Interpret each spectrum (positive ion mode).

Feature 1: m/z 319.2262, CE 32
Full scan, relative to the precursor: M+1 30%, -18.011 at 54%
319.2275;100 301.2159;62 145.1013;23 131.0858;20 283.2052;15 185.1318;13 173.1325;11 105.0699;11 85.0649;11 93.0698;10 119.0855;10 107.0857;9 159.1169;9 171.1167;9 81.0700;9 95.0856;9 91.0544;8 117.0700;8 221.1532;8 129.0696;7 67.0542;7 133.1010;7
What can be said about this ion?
The ion is C20H31O3+. Retention time: 550 s.
Peaks: 67.0542 C5H7+; 81.0700 C6H9+; 85.0649 C5H9O+; 91.0544 C7H7+; 93.0698 C7H9+; 95.0856 C7H11+; 105.0699 C8H9+; 107.0857 C8H11+; 117.0700 C9H9+; 119.0855 C9H11+; 129.0696 C10H9+; 131.0858 C10H11+; 133.1010 C10H13+; 145.1013 C11H13+; 159.1169 C12H15+; 171.1167 C13H15+; 173.1325 C13H17+; 185.1318 C14H17+; 221.1532 C14H21O2+; 283.2052 C20H27O+; 301.2159 C20H29O2+; 319.2275 C20H31O3+ precursor

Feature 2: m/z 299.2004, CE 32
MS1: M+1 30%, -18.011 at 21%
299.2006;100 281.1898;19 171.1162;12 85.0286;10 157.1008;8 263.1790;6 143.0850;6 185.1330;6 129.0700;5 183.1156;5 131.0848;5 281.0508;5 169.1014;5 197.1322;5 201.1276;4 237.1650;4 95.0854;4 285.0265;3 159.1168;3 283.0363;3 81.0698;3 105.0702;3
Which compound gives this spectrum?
The ion is C20H27O2+. Retention time: 546 s.
Peaks: 81.0698 C6H9+; 85.0286 C4H5O2+; 95.0854 C7H11+; 105.0702 C8H9+; 129.0700 C10H9+; 131.0848 C10H11+; 143.0850 C11H11+; 157.1008 C12H13+; 159.1168 C12H15+; 169.1014 C13H13+; 171.1162 C13H15+; 185.1330 C14H17+; 197.1322 C15H17+; 201.1276 C14H17O+; 263.1790 C20H23+; 281.1898 C20H25O+; 299.2006 C20H27O2+ precursor

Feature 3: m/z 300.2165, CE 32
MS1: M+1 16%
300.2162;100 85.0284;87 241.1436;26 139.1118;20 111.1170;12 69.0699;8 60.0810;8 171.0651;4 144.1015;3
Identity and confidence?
Level 3: CAR 9:1 | C16H29NO4 | [M+H]+. The chain is known only by its carbons and double bonds. Retention time: 548 s.
Peaks: 60.0810 C3H10N+; 69.0699 C5H9+; 85.0284 C4H5O2+; 111.1170 C8H15+; 139.1118 C9H15O+; 171.0651 C8H11O4+; 241.1436 C13H21O4+; 300.2162 C16H30NO4+ precursor

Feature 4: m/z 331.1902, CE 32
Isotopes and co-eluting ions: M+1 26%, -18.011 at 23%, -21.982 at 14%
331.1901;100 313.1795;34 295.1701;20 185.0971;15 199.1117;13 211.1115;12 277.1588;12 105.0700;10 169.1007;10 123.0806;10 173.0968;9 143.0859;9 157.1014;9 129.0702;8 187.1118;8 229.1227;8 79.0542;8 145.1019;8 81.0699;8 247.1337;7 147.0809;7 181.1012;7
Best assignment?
The ion is C20H27O4+. Retention time: 543 s.
Peaks: 79.0542 C6H7+; 81.0699 C6H9+; 105.0700 C8H9+; 123.0806 C8H11O+; 129.0702 C10H9+; 143.0859 C11H11+; 145.1019 C11H13+; 147.0809 C10H11O+; 157.1014 C12H13+; 169.1007 C13H13+; 173.0968 C12H13O+; 181.1012 C14H13+; 185.0971 C13H13O+; 187.1118 C13H15O+; 199.1117 C14H15O+; 211.1115 C15H15O+; 229.1227 C15H17O2+; 247.1337 C15H19O3+; 277.1588 C20H21O+; 295.1701 C20H23O2+; 313.1795 C20H25O3+; 331.1901 C20H27O4+ precursor

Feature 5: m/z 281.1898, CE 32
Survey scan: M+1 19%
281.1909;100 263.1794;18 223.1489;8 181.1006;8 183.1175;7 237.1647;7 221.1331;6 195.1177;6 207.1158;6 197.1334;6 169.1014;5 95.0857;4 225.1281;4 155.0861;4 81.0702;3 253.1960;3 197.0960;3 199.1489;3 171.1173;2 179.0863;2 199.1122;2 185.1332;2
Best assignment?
The ion is C20H25O+. May be an in-source fragment of scan 2. Retention time: 545 s.
Peaks: 81.0702 C6H9+; 95.0857 C7H11+; 155.0861 C12H11+; 169.1014 C13H13+; 171.1173 C13H15+; 179.0863 C14H11+; 181.1006 C14H13+; 183.1175 C14H15+; 185.1332 C14H17+; 195.1177 C15H15+; 197.0960 C14H13O+; 197.1334 C15H17+; 199.1122 C14H15O+; 199.1489 C15H19+; 221.1331 C17H17+; 223.1489 C17H19+; 225.1281 C16H17O+; 237.1647 C18H21+; 253.1960 C19H25+; 263.1794 C20H23+; 281.1909 C20H25O+ precursor

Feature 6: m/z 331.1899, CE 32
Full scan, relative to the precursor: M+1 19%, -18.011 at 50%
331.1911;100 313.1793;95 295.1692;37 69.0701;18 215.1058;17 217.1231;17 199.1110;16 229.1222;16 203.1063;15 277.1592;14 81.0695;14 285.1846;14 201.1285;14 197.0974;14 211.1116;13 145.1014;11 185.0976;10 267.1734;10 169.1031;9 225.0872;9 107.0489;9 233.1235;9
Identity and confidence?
The ion is C20H27O4+. Retention time: 548 s.
Peaks: 69.0701 C5H9+; 81.0695 C6H9+; 107.0489 C7H7O+; 145.1014 C11H13+; 199.1110 C14H15O+; 201.1285 C14H17O+; 203.1063 C13H15O2+; 211.1116 C15H15O+; 217.1231 C14H17O2+; 229.1222 C15H17O2+; 277.1592 C20H21O+; 285.1846 C19H25O2+; 295.1692 C20H23O2+; 313.1793 C20H25O3+; 331.1911 C20H27O4+ precursor

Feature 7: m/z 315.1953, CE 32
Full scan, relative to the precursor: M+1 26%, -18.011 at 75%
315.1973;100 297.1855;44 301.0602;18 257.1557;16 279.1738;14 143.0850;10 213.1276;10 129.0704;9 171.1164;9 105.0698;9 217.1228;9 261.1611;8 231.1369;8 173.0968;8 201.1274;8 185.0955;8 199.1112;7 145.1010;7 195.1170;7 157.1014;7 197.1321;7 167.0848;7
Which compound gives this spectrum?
The ion is C20H27O3+. Retention time: 544 s.
Peaks: 105.0698 C8H9+; 129.0704 C10H9+; 143.0850 C11H11+; 145.1010 C11H13+; 157.1014 C12H13+; 167.0848 C13H11+; 171.1164 C13H15+; 173.0968 C12H13O+; 185.0955 C13H13O+; 195.1170 C15H15+; 197.1321 C15H17+; 199.1112 C14H15O+; 201.1274 C14H17O+; 213.1276 C15H17O+; 217.1228 C14H17O2+; 279.1738 C20H23O+; 297.1855 C20H25O2+; 315.1973 C20H27O3+ precursor

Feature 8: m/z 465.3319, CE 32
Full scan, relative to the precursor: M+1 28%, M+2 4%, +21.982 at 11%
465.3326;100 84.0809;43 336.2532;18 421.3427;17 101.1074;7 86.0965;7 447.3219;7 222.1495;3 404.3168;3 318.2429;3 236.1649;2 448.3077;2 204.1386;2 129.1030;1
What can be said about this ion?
Ion formula probably C26H45N2O5+. Retention time: 546 s.
Peaks: 84.0809 C5H10N+; 86.0965 C5H12N+; 101.1074 C5H13N2+; 222.1495 C13H20NO2+; 236.1649 C14H22NO2+; 318.2429 C20H32NO2+; 336.2532 C20H34NO3+; 404.3168 C25H42NO3+; 421.3427 C25H45N2O3+; 447.3219 C26H43N2O4+; 465.3326 C26H45N2O5+ precursor

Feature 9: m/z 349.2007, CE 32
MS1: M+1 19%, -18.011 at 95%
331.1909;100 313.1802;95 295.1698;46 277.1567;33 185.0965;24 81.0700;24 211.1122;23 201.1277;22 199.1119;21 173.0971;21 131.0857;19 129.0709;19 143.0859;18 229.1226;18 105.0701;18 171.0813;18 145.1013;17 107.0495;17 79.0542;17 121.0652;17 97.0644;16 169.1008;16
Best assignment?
The ion is C20H29O5+. Retention time: 545 s.
Peaks: 79.0542 C6H7+; 81.0700 C6H9+; 97.0644 C6H9O+; 105.0701 C8H9+; 107.0495 C7H7O+; 121.0652 C8H9O+; 129.0709 C10H9+; 131.0857 C10H11+; 143.0859 C11H11+; 145.1013 C11H13+; 169.1008 C13H13+; 171.0813 C12H11O+; 173.0971 C12H13O+; 185.0965 C13H13O+; 199.1119 C14H15O+; 201.1277 C14H17O+; 229.1226 C15H17O2+; 295.1698 C20H23O2+; 313.1802 C20H25O3+; 331.1909 C20H27O4+

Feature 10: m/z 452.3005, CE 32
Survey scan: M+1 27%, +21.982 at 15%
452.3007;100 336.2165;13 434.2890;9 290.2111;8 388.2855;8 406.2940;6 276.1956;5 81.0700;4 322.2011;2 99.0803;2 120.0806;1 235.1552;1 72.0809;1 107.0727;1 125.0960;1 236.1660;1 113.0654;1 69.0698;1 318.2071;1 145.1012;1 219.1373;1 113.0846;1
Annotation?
The ion is C25H42NO6+. Retention time: 551 s.
Peaks: 69.0698 C5H9+; 72.0809 C4H10N+; 81.0700 C6H9+; 99.0803 C6H11O+; 120.0806 C8H10N+; 125.0960 C8H13O+; 145.1012 C11H13+; 219.1373 C14H19O2+; 276.1956 C17H26NO2+; 290.2111 C18H28NO2+; 318.2071 C19H28NO3+; 322.2011 C18H28NO4+; 336.2165 C19H30NO4+; 388.2855 C24H38NO3+; 406.2940 C24H40NO4+; 434.2890 C25H40NO5+; 452.3007 C25H42NO6+ precursor

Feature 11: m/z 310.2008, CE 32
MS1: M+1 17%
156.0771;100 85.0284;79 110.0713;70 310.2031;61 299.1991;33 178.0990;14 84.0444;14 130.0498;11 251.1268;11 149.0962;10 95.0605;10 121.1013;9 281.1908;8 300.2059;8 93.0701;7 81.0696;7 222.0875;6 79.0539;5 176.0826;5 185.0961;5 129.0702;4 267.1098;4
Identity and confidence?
Lipid: CAR 10:3 (C17H27NO4, [M+H]+). Retention time: 549 s.
Peaks: 79.0539 C6H7+; 81.0696 C6H9+; 84.0444 C4H6NO+; 85.0284 C4H5O2+; 93.0701 C7H9+; 121.1013 C9H13+; 129.0702 C10H9+; 130.0498 C5H8NO3+; 149.0962 C10H13O+; 178.0990 C11H14O2+•; 310.2031 C17H28NO4+ precursor

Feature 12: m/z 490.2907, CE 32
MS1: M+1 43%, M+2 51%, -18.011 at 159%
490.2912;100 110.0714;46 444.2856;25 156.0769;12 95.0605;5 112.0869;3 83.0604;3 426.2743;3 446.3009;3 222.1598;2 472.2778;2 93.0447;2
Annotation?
Ion C26H40N3O6+, likely [M+H]+ of C26H39N3O6; structure open. Retention time: 548 s.
Chance of each structure for C26H39N3O6 [M+H]+: O=C(CCCCCCC1C(=O)C=CC1C=CC(O)CCCCCO)NC(Cc1cnc[nH]1)C(=O)O (in silico) 9%; CCCCCC(O)C=CC1C(O)CC(=O)C1CC=CCCCC(=O)NC(Cc1cnc[nH]1)C(=O)O (in silico) 4%; not listed 87%
Peaks: 83.0604 C4H7N2+; 95.0605 C5H7N2+; 110.0714 C5H8N3+; 112.0869 C5H10N3+; 156.0769 C6H10N3O2+; 222.1598 C12H20N3O+; 426.2743 C25H36N3O3+; 444.2856 C25H38N3O4+; 446.3009 C25H40N3O4+; 490.2912 C26H40N3O6+ precursor

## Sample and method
Organism: Homo sapiens
MS platform: Thermo Q Exactive HF-X Orbitrap
Study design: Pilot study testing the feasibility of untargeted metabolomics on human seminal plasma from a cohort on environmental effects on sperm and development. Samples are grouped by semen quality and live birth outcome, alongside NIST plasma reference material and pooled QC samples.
Birth outcome: Live birth
Clinical group: normal semen quality
Material: seminal plasma
Sample metadata: seminal quality: NSQ
Title: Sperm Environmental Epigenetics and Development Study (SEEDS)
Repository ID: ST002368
